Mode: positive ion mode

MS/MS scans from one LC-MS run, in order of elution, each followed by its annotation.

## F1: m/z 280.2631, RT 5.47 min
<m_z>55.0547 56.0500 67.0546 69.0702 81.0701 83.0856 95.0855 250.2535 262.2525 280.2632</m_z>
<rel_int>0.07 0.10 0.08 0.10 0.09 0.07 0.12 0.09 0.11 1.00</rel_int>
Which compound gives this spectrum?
Composition C18H34NO+; not identified further. (p = 0.99).
Annotated peaks: m/z 55.0547 C4H7+; m/z 56.0500 C3H6N+; m/z 67.0546 C5H7+; m/z 69.0702 C5H9+; m/z 81.0701 C6H9+; m/z 83.0856 C6H11+; m/z 95.0855 C7H11+; m/z 250.2535 C17H32N+; m/z 262.2525 C18H32N+; m/z 280.2632 C18H34NO+ precursor

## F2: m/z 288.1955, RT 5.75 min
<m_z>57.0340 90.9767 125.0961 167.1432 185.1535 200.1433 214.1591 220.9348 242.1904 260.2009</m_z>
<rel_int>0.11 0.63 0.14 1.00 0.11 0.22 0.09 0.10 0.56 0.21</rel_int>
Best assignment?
Composition C18H26NO2+; not identified further. (p = 0.99).
Annotated peaks: m/z 57.0340 C3H5O+; m/z 125.0961 C8H13O+; m/z 167.1432 C11H19O+; m/z 185.1535 C11H21O2+; m/z 200.1433 C14H18N+; m/z 214.1591 C15H20N+; m/z 242.1904 C17H24N+; m/z 260.2009 C17H26NO+

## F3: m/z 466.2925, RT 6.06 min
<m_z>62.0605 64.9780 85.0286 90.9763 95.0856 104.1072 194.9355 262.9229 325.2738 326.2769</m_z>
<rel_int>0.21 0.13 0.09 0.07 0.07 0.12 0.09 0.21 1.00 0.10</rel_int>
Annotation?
Level 3: LPE 17:1 | C22H44NO7P | [M+H]+.
Annotated peaks: m/z 62.0605 C2H8NO+; m/z 85.0286 C4H5O2+; m/z 95.0856 C7H11+; m/z 325.2738 C20H37O3+
